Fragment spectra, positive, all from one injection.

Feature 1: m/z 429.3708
85.027 | 53 (C4H5O2+)
123.114 | 42
132.101 | 44
135.113 | 36
137.094 | 61 (C9H13O+)
137.131 | 33
147.116 | 36
165.090 | 999 (C10H13O2+)
166.091 | 98
215.180 | 43 (C16H23+)
247.231 | 37
257.221 | 33
369.350 | 172 (C27H45+ (C2H4O2 lost))
370.356 | 83
388.364 | 38
415.330 | 62
427.308 | 51
429.373 | 73 (C29H49O2+ precursor)
Call: Composition C29H49O2+; not identified further. Retention time: 526 s.

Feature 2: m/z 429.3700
97.099 | 28
163.111 | 91 (C11H15O+)
164.081 | 47
165.090 | 347 (C10H13O2+)
175.113 | 47
177.094 | 25
191.104 | 65
201.126 | 29 (C14H17O+)
203.139 | 20
205.118 | 59
219.140 | 40
247.162 | 22
345.282 | 25
363.244 | 21
374.245 | 24
406.072 | 27
427.299 | 69
429.371 | 999 (C29H49O2+ precursor)
Call: Composition C29H49O2+; not identified further. Retention time: 809 s.

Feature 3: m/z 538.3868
89.058 | 113
104.107 | 133 (C5H14NO+)
119.084 | 71 (C9H11+)
133.060 | 66
133.085 | 86
176.993 | 101 (C5H6O5P+)
184.072 | 903 (C5H15NO4P+)
195.000 | 166
253.188 | 91
269.038 | 89
341.307 | 90
461.258 | 79
517.295 | 68
535.296 | 810
535.404 | 130
536.303 | 287
536.397 | 190
538.387 | 999 (C27H57NO7P+ precursor)
Call: Fragments are those of a lysophosphatidylcholine. Mass fits LPC 19:0, C27H56NO7P, as [M+H]+. Retention time: 530 s.

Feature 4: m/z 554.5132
142.937 | 63
252.265 | 151
253.271 | 86
264.267 | 999 (C18H34N+)
265.273 | 111
282.277 | 189 (C18H36NO+)
283.292 | 49
284.291 | 62 (C18H38NO+)
287.264 | 33
300.283 | 36
312.252 | 65 (C18H34NO3+)
506.502 | 64
511.296 | 51
518.494 | 212 (C34H64NO2+ (2 H2O lost))
536.443 | 44
536.504 | 811 (C34H66NO3+ (H2O lost))
537.510 | 125
538.517 | 115
Call: Likely formula C34H67NO4 ([M+H]+, ion C34H68NO4+). Retention time: 796 s.

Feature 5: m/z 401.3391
81.072 | 41
83.084 | 41 (C6H11+)
97.065 | 100 (C6H9O+)
109.065 | 122 (C7H9O+)
109.103 | 38
117.077 | 27
123.083 | 32
123.117 | 25 (C9H15+)
135.119 | 27
145.104 | 42
161.131 | 34 (C12H17+)
203.150 | 36
215.179 | 29 (C16H23+)
241.193 | 26 (C18H25+)
299.233 | 62 (C21H31O+)
383.329 | 107 (C27H43O+ (H2O lost))
399.261 | 23
401.340 | 999 (C27H45O2+ precursor)
Call: Composition C27H45O2+; not identified further. Likely class: Steroids and steroid derivatives. Retention time: 584 s.
Possible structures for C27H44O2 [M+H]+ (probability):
  alfacalcidol, C=C1C(=CC=C2CCCC3(C)C2CCC3C(C)CCCC(C)C)CC(O)CC1O: 0.25
  CC(C)CC(O)CC(C)C1CCC2C3CCC4=CC(=O)CCC4(C)C3CCC12C: 0.07
  CCC(CCC(C)(C)O)C1CCC2C3CCC4=CC(=O)CCC4(C)C3CCC12C: 0.06
  COC(CCCC(C)C)C1CCC2C3CCC4=CC(=O)CCC4(C)C3CCC12C: 0.06
  CC(C)CCC(O)C(C)C1CCC2C3CCC4=CC(=O)CCC4(C)C3CCC12C: 0.05
  something else: 0.51

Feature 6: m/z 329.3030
83.085 | 84 (C6H11+)
93.071 | 46
97.101 | 48 (C7H13+)
109.103 | 41
111.081 | 40 (C7H11O+)
111.117 | 45 (C8H15+)
121.103 | 55
125.094 | 69 (C8H13O+)
135.117 | 104 (C10H15+)
139.113 | 53 (C9H15O+)
149.132 | 58 (C11H17+)
163.147 | 52 (C12H19+)
247.241 | 165 (C18H31+ (C2H10O3 lost))
248.240 | 39
265.249 | 273 (C18H33O+ (C2H8O2 lost))
266.254 | 50
311.292 | 999 (C20H39O2+ (H2O lost))
312.297 | 224
Call: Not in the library, but it fragments like Methyl 12-hydroxyoctadecanoate (CCCCCCC(O)CCCCCCCCCCC(=O)OC) offset by +14.0157 = +CH2. Likely C20H40O3, observed as [M+H]+. The scaffold is a hypothesis. Retention time: 618 s.

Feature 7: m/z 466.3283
142.027 | 13
155.008 | 26 (C3H8O5P+)
198.049 | 16
294.314 | 276 (C20H40N+)
295.318 | 46
312.325 | 77 (C20H42NO+)
313.325 | 11
392.289 | 18 (C20H43NO4P+ (C3H6O2 lost))
393.289 | 8
423.287 | 27 (C21H44O6P+ (C2H5N lost))
425.297 | 11 (C21H46O6P+ (C2H3N lost))
448.320 | 39 (C23H47NO5P+ (H2O lost))
466.328 | 999 (C23H49NO6P+ precursor)
Call: Likely formula C23H48NO6P ([M+H]+, ion C23H49NO6P+). Likely class: Glycerophospholipids. Retention time: 514 s.
Possible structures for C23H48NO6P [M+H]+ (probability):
  CCCCCCCCC=CCCCCCCCCNCCOP(=O)(O)OCC(O)CO (in silico): 0.09
  something else: 0.91

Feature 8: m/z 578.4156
86.097 | 77 (C5H12N+)
104.107 | 197 (C5H14NO+)
105.111 | 54
126.019 | 62 (C5H4NO3+)
184.074 | 800
185.079 | 78
219.174 | 61 (C15H23O+)
395.359 | 82
396.358 | 100
557.388 | 73
560.396 | 59
561.412 | 72
575.400 | 108
575.471 | 53
575.514 | 88
576.353 | 53
576.510 | 56
578.415 | 999 (C30H61NO7P+ precursor)
Call: Lipid: LPC 22:1 (C30H60NO7P, [M+H]+). Retention time: 568 s.

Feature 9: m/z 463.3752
107.084 | 69 (C8H11+)
139.077 | 200
149.094 | 111 (C10H13O+)
165.089 | 999 (C10H13O2+)
171.116 | 75 (C13H15+)
191.106 | 185 (C12H15O2+)
205.120 | 91 (C13H17O2+)
317.238 | 82
337.217 | 75
345.280 | 78 (C23H37O2+)
355.217 | 73
427.356 | 813 (C29H47O2+ (2 H2O lost))
428.347 | 98
443.350 | 117
444.351 | 91
445.367 | 481 (C29H49O3+ (H2O lost))
461.312 | 123
461.360 | 136
Call: Tentative composition C29H51O4+. Retention time: 624 s.

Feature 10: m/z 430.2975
104.109 | 58
120.047 | 100 (C4H10NOS+)
132.103 | 135
149.026 | 144 (C5H9O3S+)
149.096 | 150 (C10H13O+)
163.113 | 71 (C8H19OS+)
166.053 | 867 (C5H12NO3S+)
184.071 | 122
320.293 | 72 (C21H38NO+)
339.219 | 79
357.233 | 130
366.298 | 772 (C22H40NO3+ (CH4OS lost))
367.306 | 79
371.208 | 58
384.337 | 79
412.278 | 59
428.362 | 86
430.299 | 999 (C23H44NO4S+ precursor)
Call: Likely formula C23H43NO4S ([M+H]+, ion C23H44NO4S+). Retention time: 504 s.

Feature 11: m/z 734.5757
184.070 | 92
264.263 | 111
265.274 | 65
271.272 | 37
282.277 | 342 (C18H36NO+)
300.288 | 154 (C18H38NO2+)
318.297 | 64 (C18H40NO3+)
536.496 | 102
554.513 | 445 (C34H68NO4+)
555.513 | 126
556.520 | 65
572.456 | 68
572.526 | 999 (C34H70NO5+)
573.527 | 292
574.524 | 68
731.484 | 50
732.554 | 114
734.570 | 77 (C40H80NO10+ precursor)
Call: Likely formula C40H79NO10 ([M+H]+, ion C40H80NO10+). Likely class: Sphingolipids. Retention time: 707 s.

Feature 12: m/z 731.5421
337.205 | 46
374.257 | 191
374.759 | 90
377.264 | 999
378.268 | 225
379.269 | 33
551.397 | 107 (C32H55O7+)
551.899 | 73
Call: Composition C42H76NaO8+; not identified further. Retention time: 544 s.

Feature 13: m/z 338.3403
83.086 | 46 (C6H11+)
95.085 | 20 (C7H11+)
97.101 | 28 (C7H13+)
111.079 | 22 (C7H11O+)
111.116 | 28 (C8H15+)
114.092 | 22 (C6H12NO+)
121.101 | 16 (C9H13+)
123.116 | 28 (C9H15+)
125.131 | 18 (C9H17+)
135.116 | 31 (C10H15+)
142.123 | 18 (C8H16NO+)
149.131 | 16 (C11H17+)
163.145 | 21
226.216 | 17 (C14H28NO+)
303.303 | 46 (C22H39+ (H2O + NH3 lost))
321.314 | 125 (C22H41O+ (NH3 lost))
322.318 | 26
338.341 | 999 (C22H44NO+ precursor)
Call: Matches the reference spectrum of FA 22:1 amide: C22H43NO, ion [M+H]+. Compound class: fatty acid amide. Retention time: 686 s.

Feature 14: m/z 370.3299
85.104 | 71
86.098 | 747
96.091 | 75
97.107 | 97
98.093 | 94
109.106 | 90
119.084 | 113 (C9H11+)
132.101 | 999 (C6H14NO2+)
145.102 | 97 (C11H13+)
179.100 | 73
189.161 | 264 (C14H21+)
221.153 | 78
230.147 | 78
238.091 | 78
324.325 | 80 (C21H42NO+ (CH2O2 lost))
327.235 | 82
351.317 | 71
370.326 | 306 (C22H44NO3+ precursor)
Call: Composition C22H44NO3+; not identified further. Retention time: 612 s.

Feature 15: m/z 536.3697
177.127 | 99 (C12H17O+)
259.130 | 104
313.199 | 72
359.244 | 95
395.350 | 575 (C25H47O3+)
396.349 | 126
396.370 | 108
449.245 | 72
497.381 | 79
518.361 | 160 (C27H53NO6P+ (H2O lost))
519.353 | 128
520.395 | 113
533.276 | 385
533.375 | 417
534.283 | 180
534.371 | 201
534.424 | 79
536.373 | 999 (C27H55NO7P+ precursor)
Call: Level 3: LPE 22:1 | C27H54NO7P | [M+H]+. Retention time: 561 s.

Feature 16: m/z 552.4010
86.028 | 53
104.106 | 274 (C5H14NO+)
106.052 | 46
124.998 | 61 (C2H6O4P+)
131.073 | 56
182.105 | 46
184.070 | 893
185.074 | 78
226.038 | 56
310.233 | 46
361.205 | 56
369.336 | 81 (C23H45O3+)
411.328 | 73
535.399 | 50
549.365 | 117
550.340 | 46
550.384 | 48
552.404 | 999 (C28H59NO7P+ precursor)
Call: LPC 20:0, C28H58NO7P, [M+H]+; lysophosphatidylcholine by its class-specific fragments. Retention time: 561 s.

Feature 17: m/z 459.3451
85.029 | 78 (C4H5O2+)
109.101 | 81 (C8H13+)
149.093 | 61
149.131 | 49 (C11H17+)
163.111 | 98 (C11H15O+)
165.089 | 779 (C10H13O2+)
177.085 | 61
189.126 | 62 (C13H17O+)
205.122 | 86 (C13H17O2+)
411.221 | 80
413.340 | 103 (C28H45O2+ (CH2O2 lost))
441.330 | 306 (C29H45O3+ (H2O lost))
442.338 | 98
456.406 | 158
457.282 | 72
457.352 | 216
457.406 | 50
459.345 | 999 (C29H47O4+ precursor)
Call: Composition C29H47O4+; not identified further. Retention time: 585 s.

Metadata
Organism: Mus musculus
Acquired on: maXis
Strain: FVB
Treatment: high-fat diet
Method: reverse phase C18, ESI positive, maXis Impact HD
Material: feces
Extract: ethanol-water (9:1)
Health: FVB, NASH driven HCC
Antibiotics: none
Time: 5 months
Project: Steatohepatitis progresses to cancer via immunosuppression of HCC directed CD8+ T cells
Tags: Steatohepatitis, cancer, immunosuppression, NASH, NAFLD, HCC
